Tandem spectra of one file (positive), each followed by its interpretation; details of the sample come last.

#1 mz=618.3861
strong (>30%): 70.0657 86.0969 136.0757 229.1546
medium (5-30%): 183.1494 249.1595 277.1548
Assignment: Composition C32H52N5O7+; not identified further. Likely class: Polypeptides. Observed at 3.0 min.
Annotated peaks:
m/z 70.0657 C4H8N+
m/z 86.0969 C5H12N+
m/z 136.0757 C8H10NO+
m/z 183.1494 C10H19N2O+
m/z 229.1546 C11H21N2O3+
m/z 249.1595 C14H21N2O2+
m/z 277.1548 C15H21N2O3+

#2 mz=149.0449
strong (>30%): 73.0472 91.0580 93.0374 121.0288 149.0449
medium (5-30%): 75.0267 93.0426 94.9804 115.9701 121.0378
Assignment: Not annotated. Observed at 3.1 min.

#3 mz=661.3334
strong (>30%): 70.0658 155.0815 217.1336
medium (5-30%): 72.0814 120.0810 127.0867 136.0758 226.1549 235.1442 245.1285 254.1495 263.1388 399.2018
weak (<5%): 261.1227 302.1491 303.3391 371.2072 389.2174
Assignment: C35H45N6O7+; most likely C35H44N6O7 as [M+H]+. No structure assigned. Likely class: Carboxylic acids and derivatives. Observed at 3.1 min.
Annotated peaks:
m/z 70.0658 C4H8N+
m/z 72.0814 C4H10N+
m/z 120.0810 C8H10N+
m/z 127.0867 C6H11N2O+
m/z 136.0758 C8H10NO+
m/z 155.0815 C7H11N2O2+
m/z 217.1336 C13H17N2O+
m/z 226.1549 C11H20N3O2+
m/z 235.1442 C13H19N2O2+
m/z 245.1285 C14H17N2O2+
m/z 254.1495 C12H20N3O3+
m/z 263.1388 C14H19N2O3+
Ranked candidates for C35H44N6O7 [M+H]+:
CC(C)C1NC(=O)CNC(=O)C2CCCN2C(=O)C(Cc2ccccc2)NC(=O)C2CCCN2C(=O)C(Cc2ccc(O)cc2)NC1=O (in silico): 0.13
other: 0.87

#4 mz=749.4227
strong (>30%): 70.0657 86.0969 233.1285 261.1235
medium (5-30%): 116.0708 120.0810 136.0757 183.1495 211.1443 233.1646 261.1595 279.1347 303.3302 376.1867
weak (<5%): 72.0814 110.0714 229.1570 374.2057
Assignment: Composition C40H57N6O8+; not identified further. Likely class: Polypeptides. Observed at 3.2 min.
Annotated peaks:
m/z 70.0657 C4H8N+
m/z 86.0969 C5H12N+
m/z 116.0708 C5H10NO2+
m/z 120.0810 C8H10N+
m/z 136.0757 C8H10NO+
m/z 183.1495 C10H19N2O+
m/z 211.1443 C11H19N2O2+
m/z 233.1285 C13H17N2O2+
m/z 233.1646 C14H21N2O+
m/z 261.1235 C14H17N2O3+
m/z 261.1595 C15H21N2O2+
m/z 279.1347 C14H19N2O4+
m/z 376.1867 C19H26N3O5+

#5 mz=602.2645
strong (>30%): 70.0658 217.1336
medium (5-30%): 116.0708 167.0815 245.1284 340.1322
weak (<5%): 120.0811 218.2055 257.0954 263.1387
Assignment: C29H40N5O7S+; most likely C29H39N5O7S as [M+H]+. No structure assigned. Likely class: Polypeptides. Observed at 3.2 min.
Annotated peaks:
m/z 70.0658 C4H8N+
m/z 116.0708 C5H10NO2+
m/z 167.0815 C8H11N2O2+
m/z 217.1336 C13H17N2O+
m/z 245.1284 C14H17N2O2+
m/z 263.1387 C14H19N2O3+
m/z 340.1322 C15H22N3O4S+
Ranked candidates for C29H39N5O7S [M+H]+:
CSCCC(NC(=O)C1CCC(=O)N1)C(=O)N1CCCC1C(=O)NC(Cc1ccccc1)C(=O)N1CCCC1C(=O)O (in silico): 0.21
other: 0.79

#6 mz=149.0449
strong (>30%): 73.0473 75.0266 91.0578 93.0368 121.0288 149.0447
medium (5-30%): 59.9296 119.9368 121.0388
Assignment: Unknown. Observed at 3.3 min.

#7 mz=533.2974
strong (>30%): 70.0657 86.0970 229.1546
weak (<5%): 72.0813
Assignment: Composition C27H41N4O7+; not identified further. Observed at 3.5 min.
Annotated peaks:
m/z 70.0657 C4H8N+
m/z 72.0813 C4H10N+
m/z 86.0970 C5H12N+
m/z 229.1546 C11H21N2O3+

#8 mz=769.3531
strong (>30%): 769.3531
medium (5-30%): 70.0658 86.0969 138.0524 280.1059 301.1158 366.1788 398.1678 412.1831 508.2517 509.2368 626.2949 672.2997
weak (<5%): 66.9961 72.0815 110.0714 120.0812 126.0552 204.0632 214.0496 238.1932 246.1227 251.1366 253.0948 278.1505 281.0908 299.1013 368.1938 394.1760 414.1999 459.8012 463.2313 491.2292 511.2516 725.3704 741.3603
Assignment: C39H50N6NaO9+; most likely C39H50N6O9 as [M+Na]+. No structure assigned. Likely class: Polypeptides. Observed at 3.7 min.
Annotated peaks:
m/z 70.0658 C4H8N+
m/z 72.0815 C4H10N+
m/z 86.0969 C5H12N+
m/z 110.0714 C5H8N3+
m/z 120.0812 C8H10N+
m/z 126.0552 C6H8NO2+
m/z 138.0524 C5H9NNaO2+
m/z 204.0632 C9H11NNaO3+
m/z 214.0496 C12H8NO3+
m/z 251.1366 C11H20N2NaO3+
m/z 253.0948 C13H14N2NaO2+
m/z 278.1505 C14H20N3O3+
m/z 280.1059 C14H15N3NaO2+
m/z 281.0908 C14H14N2NaO3+
m/z 368.1938 C16H26N5O5+
m/z 394.1760 C22H24N3O4+
m/z 398.1678 C16H24N5O7+
m/z 412.1831 C17H26N5O7+
m/z 511.2516 C22H35N6O8+
m/z 626.2949 C33H41N5NaO6+
m/z 672.2997 C34H43N5NaO8+ (loss of C5H7NO)
m/z 741.3603 C38H50N6NaO8+ (loss of CO)
m/z 769.3531 precursor

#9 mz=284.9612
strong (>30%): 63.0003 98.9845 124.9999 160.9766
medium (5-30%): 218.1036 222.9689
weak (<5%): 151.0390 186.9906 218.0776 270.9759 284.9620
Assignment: Putatively Tris(2-chloroethyl) phosphate (C6H12Cl3O4P, [M+H]+): C(CCl)OP(=O)(OCCCl)OCCCl. (Organic acids and derivatives / Organic phosphoric acids and derivatives). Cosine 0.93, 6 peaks. Observed at 3.9 min.

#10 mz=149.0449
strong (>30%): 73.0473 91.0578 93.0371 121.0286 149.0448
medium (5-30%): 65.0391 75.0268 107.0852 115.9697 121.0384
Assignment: Unassigned. Observed at 3.9 min.

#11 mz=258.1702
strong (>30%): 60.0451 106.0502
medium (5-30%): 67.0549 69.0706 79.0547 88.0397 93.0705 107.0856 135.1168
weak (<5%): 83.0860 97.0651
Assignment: Composition C13H24NO4+; not identified further. Observed at 3.9 min.
Annotated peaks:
m/z 60.0451 C2H6NO+
m/z 67.0549 C5H7+
m/z 69.0706 C5H9+
m/z 79.0547 C6H7+
m/z 88.0397 C3H6NO2+
m/z 93.0705 C7H9+
m/z 106.0502 C3H8NO3+
m/z 107.0856 C8H11+
m/z 135.1168 C10H15+

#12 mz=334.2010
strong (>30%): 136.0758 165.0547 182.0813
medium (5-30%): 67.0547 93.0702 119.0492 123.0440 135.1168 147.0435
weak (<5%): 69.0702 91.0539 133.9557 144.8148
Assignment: C19H28NO4+; most likely C19H27NO4 as [M+H]+. No structure assigned. Likely class: Carboxylic acids and derivatives. Observed at 4.7 min.
Annotated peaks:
m/z 67.0547 C5H7+
m/z 69.0702 C5H9+
m/z 91.0539 C7H7+
m/z 93.0702 C7H9+
m/z 119.0492 C8H7O+
m/z 123.0440 C7H7O2+
m/z 135.1168 C10H15+
m/z 136.0758 C8H10NO+
m/z 147.0435 C9H7O2+
m/z 165.0547 C9H9O3+
m/z 182.0813 C9H12NO3+

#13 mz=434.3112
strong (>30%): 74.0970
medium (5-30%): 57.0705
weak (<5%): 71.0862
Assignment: Composition C22H44NO7+; not identified further. Observed at 4.8 min.
Annotated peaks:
m/z 57.0705 C4H9+
m/z 74.0970 C4H12N+
Ranked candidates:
Agaric Acid, CCCCCCCCCCCCCCCCC(C(=O)O)C(O)(CC(=O)O)C(=O)O as [M+NH4]+: 0.09
CCCCCCCCCCCCCCCC(=O)NC(=O)C(O)C(O)C(O)C(O)CO as [M+H]+: 0.03
other: 0.88

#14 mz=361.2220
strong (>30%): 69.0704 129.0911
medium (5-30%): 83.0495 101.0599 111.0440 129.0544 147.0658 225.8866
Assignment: C18H33O7+; most likely C18H32O7 as [M+H]+. No structure assigned. Observed at 4.8 min.
Annotated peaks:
m/z 69.0704 C5H9+
m/z 83.0495 C5H7O+
m/z 101.0599 C5H9O2+
m/z 111.0440 C6H7O2+
m/z 129.0544 C6H9O3+
m/z 129.0911 C7H13O2+
m/z 147.0658 C6H11O4+
Ranked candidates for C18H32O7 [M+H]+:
CC(=O)OCC(C)(C)COC(=O)CCCCC(=O)OCC(C)(C)CO (in silico): 0.11
other: 0.89

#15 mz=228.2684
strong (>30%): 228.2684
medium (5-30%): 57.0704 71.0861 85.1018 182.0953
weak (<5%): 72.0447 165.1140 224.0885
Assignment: Composition C15H34N+; not identified further. Likely class: Organonitrogen compounds. Observed at 4.8 min.
Annotated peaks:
m/z 57.0704 C4H9+
m/z 71.0861 C5H11+
m/z 85.1018 C6H13+
m/z 228.2684 precursor

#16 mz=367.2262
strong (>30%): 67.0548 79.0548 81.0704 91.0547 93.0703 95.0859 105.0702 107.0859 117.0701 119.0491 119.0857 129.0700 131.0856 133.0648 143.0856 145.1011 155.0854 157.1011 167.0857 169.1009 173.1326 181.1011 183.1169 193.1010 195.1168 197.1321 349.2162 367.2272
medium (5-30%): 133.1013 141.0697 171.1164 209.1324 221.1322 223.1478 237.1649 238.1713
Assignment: Composition C24H31O3+; not identified further. Observed at 4.9 min.
Annotated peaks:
m/z 67.0548 C5H7+
m/z 79.0548 C6H7+
m/z 81.0704 C6H9+
m/z 91.0547 C7H7+
m/z 93.0703 C7H9+
m/z 95.0859 C7H11+
m/z 105.0702 C8H9+
m/z 107.0859 C8H11+
m/z 117.0701 C9H9+
m/z 119.0491 C8H7O+
m/z 119.0857 C9H11+
m/z 129.0700 C10H9+
m/z 131.0856 C10H11+
m/z 133.0648 C9H9O+
m/z 133.1013 C10H13+
m/z 141.0697 C11H9+
m/z 143.0856 C11H11+
m/z 145.1011 C11H13+
m/z 155.0854 C12H11+
m/z 157.1011 C12H13+
m/z 167.0857 C13H11+
m/z 169.1009 C13H13+
m/z 171.1164 C13H15+
m/z 173.1326 C13H17+
m/z 181.1011 C14H13+
m/z 183.1169 C14H15+
m/z 193.1010 C15H13+
m/z 195.1168 C15H15+
m/z 197.1321 C15H17+
m/z 209.1324 C16H17+
m/z 221.1322 C17H17+
m/z 223.1478 C17H19+
m/z 237.1649 C18H21+
m/z 238.1713 C18H22+•
m/z 349.2162 C24H29O2+ (loss of H2O)
m/z 367.2272 precursor

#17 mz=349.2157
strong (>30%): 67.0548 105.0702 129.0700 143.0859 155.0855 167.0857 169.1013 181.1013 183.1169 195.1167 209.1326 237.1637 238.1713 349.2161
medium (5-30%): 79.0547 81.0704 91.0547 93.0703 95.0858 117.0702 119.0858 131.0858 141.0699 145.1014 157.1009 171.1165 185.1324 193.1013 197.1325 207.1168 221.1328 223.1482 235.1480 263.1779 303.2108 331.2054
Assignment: Composition C24H29O2+; not identified further. Observed at 4.9 min.
Annotated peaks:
m/z 67.0548 C5H7+
m/z 79.0547 C6H7+
m/z 81.0704 C6H9+
m/z 91.0547 C7H7+
m/z 93.0703 C7H9+
m/z 95.0858 C7H11+
m/z 105.0702 C8H9+
m/z 117.0702 C9H9+
m/z 119.0858 C9H11+
m/z 129.0700 C10H9+
m/z 131.0858 C10H11+
m/z 141.0699 C11H9+
m/z 143.0859 C11H11+
m/z 145.1014 C11H13+
m/z 155.0855 C12H11+
m/z 157.1009 C12H13+
m/z 167.0857 C13H11+
m/z 169.1013 C13H13+
m/z 171.1165 C13H15+
m/z 181.1013 C14H13+
m/z 183.1169 C14H15+
m/z 185.1324 C14H17+
m/z 193.1013 C15H13+
m/z 195.1167 C15H15+
m/z 197.1325 C15H17+
m/z 207.1168 C16H15+
m/z 209.1326 C16H17+
m/z 221.1328 C17H17+
m/z 223.1482 C17H19+
m/z 235.1480 C18H19+
m/z 237.1637 C18H21+
m/z 238.1713 C18H22+•
m/z 303.2108 C23H27+ (loss of CH2O2)
m/z 331.2054 C24H27O+ (loss of H2O)
m/z 349.2161 precursor

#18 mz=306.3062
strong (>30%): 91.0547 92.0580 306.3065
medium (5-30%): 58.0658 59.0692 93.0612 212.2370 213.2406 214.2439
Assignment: No annotation. Observed at 5.0 min.

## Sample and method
The study covers: Botrytis cinerea, Bacillus subtilis
Acquired on: Q Exactive HF
Method: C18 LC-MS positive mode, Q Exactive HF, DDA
Title: Botrytis-Bacillus - Interaction
Keywords: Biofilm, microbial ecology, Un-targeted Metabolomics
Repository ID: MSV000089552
